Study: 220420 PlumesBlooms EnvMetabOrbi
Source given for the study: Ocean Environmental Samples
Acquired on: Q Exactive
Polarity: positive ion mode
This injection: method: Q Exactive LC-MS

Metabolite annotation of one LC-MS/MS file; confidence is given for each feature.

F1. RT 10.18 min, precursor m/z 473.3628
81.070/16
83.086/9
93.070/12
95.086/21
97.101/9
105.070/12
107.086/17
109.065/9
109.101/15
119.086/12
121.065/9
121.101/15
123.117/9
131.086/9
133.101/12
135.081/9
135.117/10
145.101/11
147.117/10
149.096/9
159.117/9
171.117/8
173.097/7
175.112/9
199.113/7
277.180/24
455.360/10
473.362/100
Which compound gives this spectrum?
Ion formula C30H49O4+; adduct and structure open.
Peak formulas, by exact mass: 81.070 = C6H9+ | 83.086 = C6H11+ | 93.070 = C7H9+ | 95.086 = C7H11+ | 97.101 = C7H13+ | 105.070 = C8H9+ | 107.086 = C8H11+ | 109.065 = C7H9O+ | 109.101 = C8H13+ | 119.086 = C9H11+ | 121.065 = C8H9O+ | 121.101 = C9H13+ | 123.117 = C9H15+ | 131.086 = C10H11+ | 135.081 = C9H11O+ | 135.117 = C10H15+ | 147.117 = C11H15+ | 149.096 = C10H13O+ | 159.117 = C12H15+ | 171.117 = C13H15+ | 173.097 = C12H13O+ | 175.112 = C12H15O+ | 199.113 = C14H15O+ | 277.180 = C17H25O3+ loss of C13H24O | 473.362 = C30H49O4+ (precursor)

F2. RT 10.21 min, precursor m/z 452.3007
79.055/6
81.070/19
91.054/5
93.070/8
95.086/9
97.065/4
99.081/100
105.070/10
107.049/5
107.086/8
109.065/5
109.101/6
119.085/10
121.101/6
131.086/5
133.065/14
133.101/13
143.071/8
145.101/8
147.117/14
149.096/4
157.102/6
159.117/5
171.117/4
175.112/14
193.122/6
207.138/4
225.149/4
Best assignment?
Ion formula C25H42NO6+; adduct and structure open.
Peak formulas, by exact mass: 79.055 = C6H7+ | 81.070 = C6H9+ | 91.054 = C7H7+ | 93.070 = C7H9+ | 95.086 = C7H11+ | 97.065 = C6H9O+ | 99.081 = C6H11O+ | 105.070 = C8H9+ | 107.049 = C7H7O+ | 107.086 = C8H11+ | 109.065 = C7H9O+ | 109.101 = C8H13+ | 119.085 = C9H11+ | 121.101 = C9H13+ | 131.086 = C10H11+ | 133.065 = C9H9O+ | 143.071 = C7H11O3+ | 147.117 = C11H15+ | 149.096 = C10H13O+ | 157.102 = C12H13+ | 159.117 = C12H15+ | 175.112 = C12H15O+ | 193.122 = C12H17O2+ | 207.138 = C13H19O2+ | 225.149 = C13H21O3+

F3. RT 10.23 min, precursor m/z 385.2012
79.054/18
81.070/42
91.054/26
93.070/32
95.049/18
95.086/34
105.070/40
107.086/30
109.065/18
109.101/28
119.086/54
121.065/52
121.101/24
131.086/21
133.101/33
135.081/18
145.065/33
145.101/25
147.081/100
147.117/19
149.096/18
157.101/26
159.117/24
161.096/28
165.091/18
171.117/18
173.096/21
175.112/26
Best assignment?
Ion formula C23H29O5+; adduct and structure open.
Peak formulas, by exact mass: 79.054 = C6H7+ | 81.070 = C6H9+ | 91.054 = C7H7+ | 93.070 = C7H9+ | 95.049 = C6H7O+ | 95.086 = C7H11+ | 105.070 = C8H9+ | 107.086 = C8H11+ | 109.065 = C7H9O+ | 109.101 = C8H13+ | 119.086 = C9H11+ | 121.065 = C8H9O+ | 121.101 = C9H13+ | 131.086 = C10H11+ | 135.081 = C9H11O+ | 145.065 = C10H9O+ | 147.081 = C10H11O+ | 147.117 = C11H15+ | 149.096 = C10H13O+ | 157.101 = C12H13+ | 159.117 = C12H15+ | 161.096 = C11H13O+ | 165.091 = C10H13O2+ | 171.117 = C13H15+ | 173.096 = C12H13O+ | 175.112 = C12H15O+

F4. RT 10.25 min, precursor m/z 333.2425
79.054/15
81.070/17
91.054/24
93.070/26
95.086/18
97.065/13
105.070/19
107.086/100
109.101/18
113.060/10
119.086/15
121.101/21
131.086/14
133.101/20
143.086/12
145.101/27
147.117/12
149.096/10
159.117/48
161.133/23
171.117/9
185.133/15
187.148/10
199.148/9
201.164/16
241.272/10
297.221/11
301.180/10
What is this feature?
Likely formula C21H32O3 ([M+H]+, ion C21H33O3+).
Peak formulas, by exact mass: 79.054 = C6H7+ | 81.070 = C6H9+ | 91.054 = C7H7+ | 93.070 = C7H9+ | 95.086 = C7H11+ | 97.065 = C6H9O+ | 105.070 = C8H9+ | 107.086 = C8H11+ | 109.101 = C8H13+ | 113.060 = C6H9O2+ | 119.086 = C9H11+ | 121.101 = C9H13+ | 131.086 = C10H11+ | 143.086 = C11H11+ loss of C10H22O3 | 147.117 = C11H15+ loss of C10H18O3 | 149.096 = C10H13O+ loss of C11H20O2 | 159.117 = C12H15+ loss of C9H18O3 | 161.133 = C12H17+ loss of C9H16O3 | 171.117 = C13H15+ loss of C8H18O3 | 185.133 = C14H17+ loss of C7H16O3 | 187.148 = C14H19+ loss of C7H14O3 | 199.148 = C15H19+ loss of C6H14O3 | 201.164 = C15H21+ loss of C6H12O3 | 297.221 = C21H29O+ loss of 2 H2O
Possible structures for C21H32O3 [M+H]+ (probability): 5beta-dihydrodeoxycorticosterone, CC12CCC(=O)CC1CCC1C2CCC2(C)C(C(=O)CO)CCC12 (0.30) | CC12CC(C=O)C(=O)CC1CCC1C2CCC2(C)C1CCC2(C)O (0.18) | CC(=O)C1=CCC2C3CCC4CC(O)C(O)CC4(C)C3CCC12C (0.10) | CC12CC3OC3CC1CCC1C2CCC2(C)C(C(=O)CO)CCC12 (0.05) | something else (0.37)

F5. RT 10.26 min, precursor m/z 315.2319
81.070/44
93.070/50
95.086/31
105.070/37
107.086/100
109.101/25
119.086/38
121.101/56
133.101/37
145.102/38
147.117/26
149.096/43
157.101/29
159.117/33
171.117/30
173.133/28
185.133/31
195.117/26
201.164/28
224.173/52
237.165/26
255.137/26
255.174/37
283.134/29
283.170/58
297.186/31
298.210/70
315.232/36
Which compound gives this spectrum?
Ion formula C21H31O2+; adduct and structure open.
Peak formulas, by exact mass: 81.070 = C6H9+ | 93.070 = C7H9+ | 95.086 = C7H11+ | 105.070 = C8H9+ | 107.086 = C8H11+ | 109.101 = C8H13+ | 119.086 = C9H11+ loss of C12H20O2 | 121.101 = C9H13+ loss of C12H18O2 | 147.117 = C11H15+ loss of C10H16O2 | 149.096 = C10H13O+ loss of C11H18O | 157.101 = C12H13+ loss of C9H18O2 | 159.117 = C12H15+ loss of C9H16O2 | 171.117 = C13H15+ loss of C8H16O2 | 173.133 = C13H17+ loss of C8H14O2 | 185.133 = C14H17+ loss of C7H14O2 | 201.164 = C15H21+ loss of C6H10O2 | 237.165 = C18H21+ loss of C3H10O2 | 255.174 = C18H23O+ loss of C3H8O | 315.232 = C21H31O2+ (precursor)

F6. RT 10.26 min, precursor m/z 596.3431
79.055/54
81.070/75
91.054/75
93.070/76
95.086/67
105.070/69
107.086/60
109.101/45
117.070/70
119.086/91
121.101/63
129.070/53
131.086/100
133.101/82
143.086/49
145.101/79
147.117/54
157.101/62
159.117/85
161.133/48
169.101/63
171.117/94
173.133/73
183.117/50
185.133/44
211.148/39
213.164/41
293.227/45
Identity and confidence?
Ion formula C31H50NO10+; adduct and structure open.
Peak formulas, by exact mass: 79.055 = C6H7+ | 81.070 = C6H9+ | 91.054 = C7H7+ | 93.070 = C7H9+ | 95.086 = C7H11+ | 105.070 = C8H9+ | 107.086 = C8H11+ | 109.101 = C8H13+ | 117.070 = C9H9+ | 119.086 = C9H11+ | 121.101 = C9H13+ | 129.070 = C10H9+ | 131.086 = C10H11+ | 143.086 = C11H11+ | 147.117 = C11H15+ | 157.101 = C12H13+ | 159.117 = C12H15+ | 161.133 = C12H17+ | 169.101 = C13H13+ | 171.117 = C13H15+ | 173.133 = C13H17+ | 183.117 = C14H15+ | 185.133 = C14H17+ | 211.148 = C16H19+ | 213.164 = C16H21+ | 293.227 = C22H29+

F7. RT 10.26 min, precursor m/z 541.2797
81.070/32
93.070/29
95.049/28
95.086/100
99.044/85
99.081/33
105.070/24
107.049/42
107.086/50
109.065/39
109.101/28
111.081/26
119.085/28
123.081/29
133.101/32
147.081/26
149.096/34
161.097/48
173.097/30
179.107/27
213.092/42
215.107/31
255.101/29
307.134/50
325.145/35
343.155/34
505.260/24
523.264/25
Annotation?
Ion formula C31H41O8+; adduct and structure open.
Peak formulas, by exact mass: 81.070 = C6H9+ | 93.070 = C7H9+ | 95.049 = C6H7O+ | 95.086 = C7H11+ | 99.044 = C5H7O2+ | 99.081 = C6H11O+ | 105.070 = C8H9+ | 107.049 = C7H7O+ | 107.086 = C8H11+ | 109.065 = C7H9O+ | 109.101 = C8H13+ | 111.081 = C7H11O+ | 119.085 = C9H11+ | 123.081 = C8H11O+ | 147.081 = C10H11O+ | 149.096 = C10H13O+ | 161.097 = C11H13O+ | 173.097 = C12H13O+ | 179.107 = C11H15O2+ | 213.092 = C14H13O2+ | 215.107 = C14H15O2+ | 255.101 = C16H15O3+ | 307.134 = C20H19O3+ | 343.155 = C20H23O5+ loss of C11H18O3 | 505.260 = C31H37O6+ loss of 2 H2O

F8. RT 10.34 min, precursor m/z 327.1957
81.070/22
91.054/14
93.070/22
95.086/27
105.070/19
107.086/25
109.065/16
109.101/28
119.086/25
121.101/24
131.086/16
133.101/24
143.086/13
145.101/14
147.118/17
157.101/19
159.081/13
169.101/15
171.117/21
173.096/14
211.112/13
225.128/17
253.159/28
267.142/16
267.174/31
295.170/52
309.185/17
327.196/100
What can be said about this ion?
Ion formula C21H27O3+; adduct and structure open.
Peak formulas, by exact mass: 81.070 = C6H9+ | 91.054 = C7H7+ | 93.070 = C7H9+ | 95.086 = C7H11+ | 105.070 = C8H9+ | 107.086 = C8H11+ | 109.065 = C7H9O+ | 109.101 = C8H13+ | 119.086 = C9H11+ | 121.101 = C9H13+ | 131.086 = C10H11+ loss of C11H16O3 | 143.086 = C11H11+ loss of C10H16O3 | 147.118 = C11H15+ loss of C10H12O3 | 157.101 = C12H13+ loss of C9H14O3 | 159.081 = C11H11O+ loss of C10H16O2 | 169.101 = C13H13+ loss of C8H14O3 | 171.117 = C13H15+ loss of C8H12O3 | 173.096 = C12H13O+ loss of C9H14O2 | 211.112 = C15H15O+ loss of C6H12O2 | 225.128 = C16H17O+ loss of C5H10O2 | 253.159 = C18H21O+ loss of C3H6O2 | 267.174 = C19H23O+ loss of C2H4O2 | 295.170 = C20H23O2+ loss of CH4O | 309.185 = C21H25O2+ loss of H2O | 327.196 = C21H27O3+ (precursor)

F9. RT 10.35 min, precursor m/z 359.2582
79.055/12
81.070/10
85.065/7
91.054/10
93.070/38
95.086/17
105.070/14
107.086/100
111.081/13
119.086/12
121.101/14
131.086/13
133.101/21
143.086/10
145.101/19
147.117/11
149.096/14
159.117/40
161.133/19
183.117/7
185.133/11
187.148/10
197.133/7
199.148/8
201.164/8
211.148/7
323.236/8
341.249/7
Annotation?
Likely formula C23H34O3 ([M+H]+, ion C23H35O3+).
Peak formulas, by exact mass: 79.055 = C6H7+ | 81.070 = C6H9+ | 85.065 = C5H9O+ | 91.054 = C7H7+ | 93.070 = C7H9+ | 95.086 = C7H11+ | 105.070 = C8H9+ | 107.086 = C8H11+ | 111.081 = C7H11O+ | 119.086 = C9H11+ | 121.101 = C9H13+ | 131.086 = C10H11+ | 143.086 = C11H11+ | 147.117 = C11H15+ | 149.096 = C10H13O+ | 159.117 = C12H15+ | 161.133 = C12H17+ loss of C11H18O3 | 183.117 = C14H15+ loss of C9H20O3 | 185.133 = C14H17+ loss of C9H18O3 | 187.148 = C14H19+ loss of C9H16O3 | 197.133 = C15H17+ loss of C8H18O3 | 199.148 = C15H19+ loss of C8H16O3 | 201.164 = C15H21+ loss of C8H14O3 | 211.148 = C16H19+ loss of C7H16O3 | 323.236 = C23H31O+ loss of 2 H2O | 341.249 = C23H33O2+ loss of H2O

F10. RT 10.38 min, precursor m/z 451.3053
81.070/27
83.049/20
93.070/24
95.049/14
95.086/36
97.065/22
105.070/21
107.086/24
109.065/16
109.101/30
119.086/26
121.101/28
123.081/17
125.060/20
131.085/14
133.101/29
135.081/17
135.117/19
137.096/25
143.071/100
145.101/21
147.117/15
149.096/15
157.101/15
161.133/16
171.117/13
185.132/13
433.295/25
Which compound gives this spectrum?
Likely formula C26H42O6 ([M+H]+, ion C26H43O6+).
Peak formulas, by exact mass: 81.070 = C6H9+ | 83.049 = C5H7O+ | 93.070 = C7H9+ | 95.049 = C6H7O+ | 95.086 = C7H11+ | 97.065 = C6H9O+ | 105.070 = C8H9+ | 107.086 = C8H11+ | 109.065 = C7H9O+ | 109.101 = C8H13+ | 119.086 = C9H11+ | 121.101 = C9H13+ | 123.081 = C8H11O+ | 125.060 = C7H9O2+ | 131.085 = C10H11+ | 135.081 = C9H11O+ | 135.117 = C10H15+ | 137.096 = C9H13O+ | 143.071 = C7H11O3+ | 147.117 = C11H15+ | 149.096 = C10H13O+ | 157.101 = C12H13+ | 161.133 = C12H17+ | 171.117 = C13H15+ | 185.132 = C14H17+ | 433.295 = C26H41O5+ loss of H2O

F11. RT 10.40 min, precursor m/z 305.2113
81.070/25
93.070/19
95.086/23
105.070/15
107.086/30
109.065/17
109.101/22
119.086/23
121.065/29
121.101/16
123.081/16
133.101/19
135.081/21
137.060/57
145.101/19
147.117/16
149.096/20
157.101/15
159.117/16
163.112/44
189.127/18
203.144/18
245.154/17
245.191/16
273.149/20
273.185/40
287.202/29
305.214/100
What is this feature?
Not annotated.

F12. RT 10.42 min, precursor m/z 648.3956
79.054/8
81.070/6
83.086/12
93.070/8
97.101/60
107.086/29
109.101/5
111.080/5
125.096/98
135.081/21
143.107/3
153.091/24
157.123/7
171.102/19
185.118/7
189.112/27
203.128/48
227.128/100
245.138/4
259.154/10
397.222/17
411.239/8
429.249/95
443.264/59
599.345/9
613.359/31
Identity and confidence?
Likely formula C32H54O12 ([M+NH4]+, ion C32H58NO12+).
Peak formulas, by exact mass: 79.054 = C6H7+ | 81.070 = C6H9+ | 83.086 = C6H11+ | 93.070 = C7H9+ | 97.101 = C7H13+ | 107.086 = C8H11+ | 109.101 = C8H13+ | 111.080 = C7H11O+ | 125.096 = C8H13O+ | 135.081 = C9H11O+ | 153.091 = C9H13O2+ | 157.123 = C9H17O2+ | 171.102 = C9H15O3+ | 185.118 = C10H17O3+ | 189.112 = C9H17O4+ | 203.128 = C10H19O4+ | 227.128 = C12H19O4+ | 259.154 = C13H23O5+ | 397.222 = C21H33O7+ | 411.239 = C22H35O7+ | 429.249 = C22H37O8+ | 443.264 = C23H39O8+ | 599.345 = C31H51O11+ loss of CH7NO | 613.359 = C32H53O11+ loss of H2O + NH3

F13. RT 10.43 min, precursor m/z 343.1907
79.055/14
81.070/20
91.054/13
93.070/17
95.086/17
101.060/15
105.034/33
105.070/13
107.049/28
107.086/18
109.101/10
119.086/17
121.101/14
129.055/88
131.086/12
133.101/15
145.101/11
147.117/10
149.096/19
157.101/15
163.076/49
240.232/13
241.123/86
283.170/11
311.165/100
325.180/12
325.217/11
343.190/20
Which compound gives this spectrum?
Ion formula C21H27O4+; adduct and structure open.
Peak formulas, by exact mass: 79.055 = C6H7+ | 81.070 = C6H9+ | 91.054 = C7H7+ | 93.070 = C7H9+ | 95.086 = C7H11+ | 101.060 = C5H9O2+ | 105.034 = C7H5O+ | 105.070 = C8H9+ | 107.049 = C7H7O+ | 107.086 = C8H11+ | 109.101 = C8H13+ | 119.086 = C9H11+ | 121.101 = C9H13+ | 129.055 = C6H9O3+ | 131.086 = C10H11+ | 147.117 = C11H15+ loss of C10H12O4 | 149.096 = C10H13O+ loss of C11H14O3 | 157.101 = C12H13+ loss of C9H14O4 | 163.076 = C10H11O2+ loss of C11H16O2 | 241.123 = C16H17O2+ loss of C5H10O2 | 283.170 = C19H23O2+ loss of C2H4O2 | 311.165 = C20H23O3+ loss of CH4O | 325.180 = C21H25O3+ loss of H2O | 343.190 = C21H27O4+ (precursor)

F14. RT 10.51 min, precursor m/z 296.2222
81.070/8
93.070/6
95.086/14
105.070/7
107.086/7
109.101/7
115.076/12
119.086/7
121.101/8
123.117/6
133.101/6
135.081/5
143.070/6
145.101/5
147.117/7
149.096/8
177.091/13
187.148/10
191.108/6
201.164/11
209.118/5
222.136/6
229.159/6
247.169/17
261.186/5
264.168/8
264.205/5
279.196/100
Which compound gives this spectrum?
Ion formula C17H30NO3+; adduct and structure open.
Peak formulas, by exact mass: 81.070 = C6H9+ | 93.070 = C7H9+ | 95.086 = C7H11+ | 105.070 = C8H9+ loss of C9H21NO3 | 107.086 = C8H11+ loss of C9H19NO3 | 109.101 = C8H13+ loss of C9H17NO3 | 115.076 = C6H11O2+ loss of C11H19NO | 119.086 = C9H11+ loss of C8H19NO3 | 121.101 = C9H13+ loss of C8H17NO3 | 123.117 = C9H15+ loss of C8H15NO3 | 135.081 = C9H11O+ loss of C8H19NO2 | 143.070 = C7H11O3+ loss of C10H19N | 147.117 = C11H15+ loss of C6H15NO3 | 149.096 = C10H13O+ loss of C7H17NO2 | 187.148 = C14H19+ loss of C3H11NO3 | 201.164 = C15H21+ loss of C2H9NO3 | 209.118 = C12H17O3+ loss of C5H13N | 229.159 = C16H21O+ loss of CH9NO2 | 247.169 = C16H23O2+ loss of CH7NO | 261.186 = C17H25O2+ loss of H2O + NH3 | 279.196 = C17H27O3+ loss of NH3

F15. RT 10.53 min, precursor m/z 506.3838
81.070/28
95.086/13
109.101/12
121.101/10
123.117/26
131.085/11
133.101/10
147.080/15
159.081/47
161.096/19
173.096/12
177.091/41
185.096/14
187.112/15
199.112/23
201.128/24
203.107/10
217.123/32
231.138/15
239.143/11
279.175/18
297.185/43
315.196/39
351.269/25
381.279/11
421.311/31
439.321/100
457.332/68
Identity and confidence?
Likely formula C30H48O5 ([M+NH4]+, ion C30H52NO5+).
Peak formulas, by exact mass: 81.070 = C6H9+ | 95.086 = C7H11+ | 109.101 = C8H13+ | 121.101 = C9H13+ | 123.117 = C9H15+ | 131.085 = C10H11+ | 147.080 = C10H11O+ | 159.081 = C11H11O+ | 161.096 = C11H13O+ | 173.096 = C12H13O+ | 177.091 = C11H13O2+ | 185.096 = C13H13O+ | 187.112 = C13H15O+ | 199.112 = C14H15O+ | 201.128 = C14H17O+ | 203.107 = C13H15O2+ | 217.123 = C14H17O2+ | 231.138 = C15H19O2+ | 239.143 = C17H19O+ | 421.311 = C29H41O2+ loss of CH11NO3 | 439.321 = C29H43O3+ loss of CH9NO2 | 457.332 = C29H45O4+ loss of CH7NO

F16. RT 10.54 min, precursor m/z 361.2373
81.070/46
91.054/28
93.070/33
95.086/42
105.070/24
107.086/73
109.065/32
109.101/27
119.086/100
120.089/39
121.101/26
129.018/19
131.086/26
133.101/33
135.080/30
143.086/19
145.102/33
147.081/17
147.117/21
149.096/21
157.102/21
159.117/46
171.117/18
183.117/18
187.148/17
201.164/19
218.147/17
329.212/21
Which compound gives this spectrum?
Ion formula C22H33O4+; adduct and structure open.
Peak formulas, by exact mass: 81.070 = C6H9+ | 91.054 = C7H7+ | 93.070 = C7H9+ | 95.086 = C7H11+ | 105.070 = C8H9+ | 107.086 = C8H11+ | 109.065 = C7H9O+ | 109.101 = C8H13+ | 119.086 = C9H11+ | 121.101 = C9H13+ | 129.018 = C5H5O4+ | 131.086 = C10H11+ | 135.080 = C9H11O+ | 143.086 = C11H11+ | 147.081 = C10H11O+ | 147.117 = C11H15+ | 149.096 = C10H13O+ | 157.102 = C12H13+ | 159.117 = C12H15+ | 171.117 = C13H15+ loss of C9H18O4 | 183.117 = C14H15+ loss of C8H18O4 | 187.148 = C14H19+ loss of C8H14O4 | 201.164 = C15H21+ loss of C7H12O4 | 329.212 = C21H29O3+ loss of CH4O

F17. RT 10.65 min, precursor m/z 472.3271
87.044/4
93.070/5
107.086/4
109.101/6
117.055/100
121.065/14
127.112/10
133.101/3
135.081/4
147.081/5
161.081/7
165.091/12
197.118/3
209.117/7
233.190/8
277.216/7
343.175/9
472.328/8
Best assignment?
Ion formula C25H46NO7+; adduct and structure open.
Peak formulas, by exact mass: 93.070 = C7H9+ | 109.101 = C8H13+ | 117.055 = C5H9O3+ | 121.065 = C8H9O+ | 127.112 = C8H15O+ | 135.081 = C9H11O+ | 147.081 = C10H11O+ | 161.081 = C7H13O4+ | 165.091 = C10H13O2+ | 209.117 = C12H17O3+ | 233.190 = C16H25O+ | 277.216 = C18H29O2+ loss of C7H17NO5 | 343.175 = C17H27O7+ loss of C8H19N | 472.328 = C25H46NO7+ (precursor)

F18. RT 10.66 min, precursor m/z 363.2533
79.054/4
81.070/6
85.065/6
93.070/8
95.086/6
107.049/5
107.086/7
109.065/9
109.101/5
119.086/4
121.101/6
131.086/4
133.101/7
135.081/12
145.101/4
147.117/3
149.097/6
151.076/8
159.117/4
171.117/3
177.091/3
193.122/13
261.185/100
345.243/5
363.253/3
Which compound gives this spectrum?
Ion formula C22H35O4+; adduct and structure open.
Peak formulas, by exact mass: 79.054 = C6H7+ | 81.070 = C6H9+ | 85.065 = C5H9O+ | 93.070 = C7H9+ | 95.086 = C7H11+ | 107.049 = C7H7O+ | 107.086 = C8H11+ | 109.065 = C7H9O+ | 109.101 = C8H13+ | 119.086 = C9H11+ | 121.101 = C9H13+ | 131.086 = C10H11+ | 135.081 = C9H11O+ | 149.097 = C10H13O+ | 151.076 = C9H11O2+ | 159.117 = C12H15+ | 193.122 = C12H17O2+ loss of C10H18O2 | 261.185 = C17H25O2+ loss of C5H10O2 | 345.243 = C22H33O3+ loss of H2O | 363.253 = C22H35O4+ (precursor)

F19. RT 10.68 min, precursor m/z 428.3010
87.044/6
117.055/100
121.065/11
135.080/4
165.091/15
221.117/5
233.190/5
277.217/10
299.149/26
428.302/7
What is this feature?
Likely formula C23H38O6 ([M+NH4]+, ion C23H42NO6+). Class: Benzene and substituted derivatives.
Peak formulas, by exact mass: 87.044 = C4H7O2+ | 117.055 = C5H9O3+ | 121.065 = C8H9O+ | 165.091 = C10H13O2+ | 221.117 = C13H17O3+ | 233.190 = C16H25O+ loss of C7H17NO5 | 277.217 = C18H29O2+ loss of C5H13NO4 | 299.149 = C15H23O6+ loss of C8H19N | 428.302 = C23H42NO6+ (precursor)
Possible structures for C23H38O6 [M+NH4]+ (probability): COC(=O)COCCOCCOCCOc1ccc(C(C)(C)CC(C)(C)C)cc1 (in silico) (0.20) | CCCCCCCCc1ccc(OCCOCCOCCOCC(=O)OC)cc1 (0.04) | something else (0.76)

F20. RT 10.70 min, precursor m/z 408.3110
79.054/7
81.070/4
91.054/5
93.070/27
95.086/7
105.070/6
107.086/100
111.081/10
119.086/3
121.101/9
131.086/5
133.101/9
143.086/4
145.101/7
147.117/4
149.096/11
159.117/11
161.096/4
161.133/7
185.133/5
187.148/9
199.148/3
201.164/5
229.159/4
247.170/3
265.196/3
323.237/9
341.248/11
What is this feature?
Ion formula C24H42NO4+; adduct and structure open.
Peak formulas, by exact mass: 79.054 = C6H7+ | 91.054 = C7H7+ | 93.070 = C7H9+ | 95.086 = C7H11+ | 105.070 = C8H9+ | 107.086 = C8H11+ | 111.081 = C7H11O+ | 121.101 = C9H13+ | 131.086 = C10H11+ | 149.096 = C10H13O+ | 159.117 = C12H15+ | 161.096 = C11H13O+ | 161.133 = C12H17+ | 185.133 = C14H17+ | 187.148 = C14H19+ | 201.164 = C15H21+ | 323.237 = C23H31O+ loss of CH11NO3 | 341.248 = C23H33O2+ loss of CH9NO2

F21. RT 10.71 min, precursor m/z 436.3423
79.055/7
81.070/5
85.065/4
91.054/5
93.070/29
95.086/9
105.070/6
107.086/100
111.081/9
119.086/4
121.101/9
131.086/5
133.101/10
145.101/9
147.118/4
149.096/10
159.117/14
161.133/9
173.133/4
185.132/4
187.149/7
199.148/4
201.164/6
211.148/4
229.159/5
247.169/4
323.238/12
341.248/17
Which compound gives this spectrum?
Ion formula C26H46NO4+; adduct and structure open.
Peak formulas, by exact mass: 79.055 = C6H7+ | 81.070 = C6H9+ | 85.065 = C5H9O+ | 91.054 = C7H7+ | 93.070 = C7H9+ | 95.086 = C7H11+ | 105.070 = C8H9+ | 107.086 = C8H11+ | 111.081 = C7H11O+ | 119.086 = C9H11+ | 121.101 = C9H13+ | 131.086 = C10H11+ | 147.118 = C11H15+ | 149.096 = C10H13O+ | 159.117 = C12H15+ | 161.133 = C12H17+ | 173.133 = C13H17+ | 185.132 = C14H17+ | 187.149 = C14H19+ | 201.164 = C15H21+ | 211.148 = C16H19+ | 229.159 = C16H21O+ | 323.238 = C23H31O+ loss of C3H15NO3 | 341.248 = C23H33O2+ loss of C3H13NO2

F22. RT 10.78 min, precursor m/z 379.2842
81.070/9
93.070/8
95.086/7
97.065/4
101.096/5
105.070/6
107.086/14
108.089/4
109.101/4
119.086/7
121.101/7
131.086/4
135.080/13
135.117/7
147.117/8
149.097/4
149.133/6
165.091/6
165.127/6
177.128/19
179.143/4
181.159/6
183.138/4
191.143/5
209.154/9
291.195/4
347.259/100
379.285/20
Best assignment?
Ion formula C23H39O4+; adduct and structure open.
Peak formulas, by exact mass: 81.070 = C6H9+ | 93.070 = C7H9+ | 95.086 = C7H11+ | 97.065 = C6H9O+ | 101.096 = C6H13O+ | 105.070 = C8H9+ | 107.086 = C8H11+ | 109.101 = C8H13+ | 119.086 = C9H11+ | 121.101 = C9H13+ | 135.080 = C9H11O+ | 135.117 = C10H15+ | 147.117 = C11H15+ | 149.133 = C11H17+ | 165.091 = C10H13O2+ | 165.127 = C11H17O+ | 177.128 = C12H17O+ | 179.143 = C12H19O+ | 181.159 = C12H21O+ loss of C11H18O3 | 191.143 = C13H19O+ loss of C10H20O3 | 209.154 = C13H21O2+ loss of C10H18O2 | 291.195 = C18H27O3+ loss of C5H12O | 347.259 = C22H35O3+ loss of CH4O | 379.285 = C23H39O4+ (precursor)
